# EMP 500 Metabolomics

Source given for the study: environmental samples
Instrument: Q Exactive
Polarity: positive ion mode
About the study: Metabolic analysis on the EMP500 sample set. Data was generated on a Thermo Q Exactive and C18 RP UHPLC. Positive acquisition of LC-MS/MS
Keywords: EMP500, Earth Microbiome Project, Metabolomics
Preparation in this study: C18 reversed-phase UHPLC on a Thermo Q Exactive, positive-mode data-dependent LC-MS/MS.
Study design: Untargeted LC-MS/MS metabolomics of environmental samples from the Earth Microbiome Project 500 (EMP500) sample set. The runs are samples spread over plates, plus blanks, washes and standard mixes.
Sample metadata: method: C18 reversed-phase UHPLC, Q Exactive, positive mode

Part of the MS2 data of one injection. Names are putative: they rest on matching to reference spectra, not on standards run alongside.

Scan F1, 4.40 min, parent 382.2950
67.0545:44[C5H7+] 69.0702:100[C5H9+] 79.0545:39[C6H7+] 81.0700:47[C6H9+] 91.0542:66[C7H7+] 93.0699:49[C7H9+] 95.0855:48[C7H11+] 105.0699:38[C8H9+] 147.1168:39[C11H15+] 171.1169:41[C13H15+]
Annotation?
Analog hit: 7-hydroxy-1,4a-dimethyl-9-oxo-7-propan-2-yl-2,3,4,4b,5,6,10,10a-octahydrophenanthrene-1-carboxylic acid | CC(C)C1(O)C=C2C(=O)CC3C(C)(C(=O)O)CCCC3(C)C2CC1 | [M+NH4]+ | delta +30.0470 | +C2H6. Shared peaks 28, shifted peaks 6. Formula C22H36O4, [M+NH4]+. The formula is firmer than the structure.

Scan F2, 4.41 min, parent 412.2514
81.0699:20[C6H9+] 95.0856:22[C7H11+] 105.0699:18[C8H9+] 121.1013:21[C9H13+] 126.0219:100[C2H8NO3S+] 133.1012:20[C10H13+] 203.1795:19[C15H23+] 269.2260:22[C20H29+] 287.2365:48[C20H31O+] 412.2513:50[C22H38NO4S+ precursor]
Identity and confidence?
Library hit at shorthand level: FA 20:4 amide of taurine | C22H37NO4S | [M+H]+.

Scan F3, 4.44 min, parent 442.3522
57.0703:31[C4H9+] 85.0648:34[C5H9O+] 109.0648:9[C7H9O+] 165.1275:7[C11H17O+] 177.1273:10[C12H17O+] 263.2002:43 347.2581:100[C22H35O3+] 348.2616:11 365.2686:48[C22H37O4+] 379.2843:23[C23H39O4+]
What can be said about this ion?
Ion C25H48NO5+, likely [M+NH4]+ of C25H44O5; structure open.

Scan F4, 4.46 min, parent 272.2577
57.0703:11[C4H9+] 62.0605:100[C2H8NO+] 69.0703:4[C5H9+] 71.0859:7[C5H11+] 81.0699:5[C6H9+] 85.1013:5[C6H13+] 95.0855:8[C7H11+] 254.2482:5[C16H32NO+] 255.2314:12 272.2582:14[C16H34NO2+ precursor]
Annotation?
Myristoyl Ethanolamide, C16H33NO2, [M+H]+, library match (level 2). SMILES C(CCCC)CCCCCCCCC(=O)NCCO In shorthand, NAE 14:0. Chain, branch and double-bond positions are not determined.

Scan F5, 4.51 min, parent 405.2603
223.1306:5[C11H20NaO3+] 387.2507:100[C22H36NaO4+] 388.2544:11
Best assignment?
Ion C22H38NaO5+, likely [M+Na]+ of C22H38O5; structure open. Likely class: Fatty Acyls.
Chance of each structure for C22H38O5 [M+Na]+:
misoprostol, CCCCC(C)(O)CC=CC1C(O)CC(=O)C1CCCCCCC(=O)OC 0.30
CCC1CC1CC(O)CCC1C(O)CC(=O)C1CCCCCC(C)C(=O)O 0.05
16,16-dimethyl Prostaglandin E1, CCCCC(C)(C)C(O)C=CC1C(O)CC(=O)C1CCCCCCC(=O)O 0.04
CCCCC(C)(O)CC=CC1C(O)CC(=O)C1CCCCCCC(=O)CO 0.03
none of these 0.58

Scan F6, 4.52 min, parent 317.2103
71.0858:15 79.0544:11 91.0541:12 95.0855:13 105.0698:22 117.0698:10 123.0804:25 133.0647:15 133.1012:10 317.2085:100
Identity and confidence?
No confident match or formula.

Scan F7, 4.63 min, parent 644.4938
87.0442:6[C4H7O2+] 89.0597:100[C4H9O2+] 133.0859:68[C6H13O3+] 177.1121:25[C8H17O4+] 459.2786:15[C20H43O11+]
Identity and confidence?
Ion C32H70NO11+, likely [M+NH4]+ of C32H66O11; structure open. Likely class: Organooxygen compounds.
Chance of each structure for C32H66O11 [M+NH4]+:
CCCCCCCCCCCCOCCOCCOCCOCCOCCOCCOCCOCCOCCOCCO 0.37
CC(C)CC(C)CC(CC(C)C)OCCOCCOCCOCCOCCOCCOCCOCCOCCOCCO 0.06
CCCCCCCCCCC(C)OCCOCCOCCOCCOCCOCCOCCOCCOCCOCCO (in silico) 0.04
none of these 0.53

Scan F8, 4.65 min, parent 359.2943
81.0700:67[C6H9+] 95.0854:68[C7H11+] 107.0854:33[C8H11+] 109.1011:48[C8H13+] 121.1012:51[C9H13+] 135.1168:66[C10H15+] 149.1326:69[C11H17+] 163.1480:41[C12H19+] 195.1379:32[C12H19O2+] 359.2945:100[C24H39O2+ precursor]
What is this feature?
Composition C24H39O2+; not identified further.

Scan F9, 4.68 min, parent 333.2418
67.0546:49[C5H7+] 69.0702:100[C5H9+] 81.0700:66[C6H9+] 91.0542:53[C7H7+] 93.0699:71[C7H9+] 105.0699:50[C8H9+] 131.0855:63[C10H11+] 139.1117:54[C9H15O+] 145.1012:72[C11H13+] 301.2157:51
Which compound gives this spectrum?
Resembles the [M+H-H2O]+ spectrum of FA 20:4;O (m/z 303.2319); the precursor differs by +CH2O. (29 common, 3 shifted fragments) Ion formula C21H33O3+. The link is tentative.

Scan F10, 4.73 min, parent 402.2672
69.0703:10[C5H9+] 81.0701:11[C6H9+] 138.0549:14[C7H8NO2+] 150.0915:10[C9H12NO+] 250.2529:27[C17H32N+] 278.2486:10[C18H32NO+] 302.2474:15[C20H32NO+] 320.2580:100[C20H34NO2+] 340.2674:23[C20H38NOS+] 402.2704:33[C21H40NO4S+ precursor]
Best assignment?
Tentative composition C21H40NO4S+.

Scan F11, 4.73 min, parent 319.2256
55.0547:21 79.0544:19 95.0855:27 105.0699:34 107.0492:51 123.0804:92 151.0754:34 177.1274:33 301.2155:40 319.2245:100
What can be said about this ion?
Unassigned.

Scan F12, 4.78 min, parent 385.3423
69.0701:9[C5H9+] 86.0965:5[C5H12N+] 104.1069:100[C5H14NO+] 114.0913:17[C6H12NO+] 157.1336:20[C8H17N2O+] 367.3318:63[C22H43N2O2+] 368.3344:8
What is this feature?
Ion C22H45N2O3+, likely [M+H]+ of C22H44N2O3; structure open. Likely class: Carboxylic acids and derivatives.
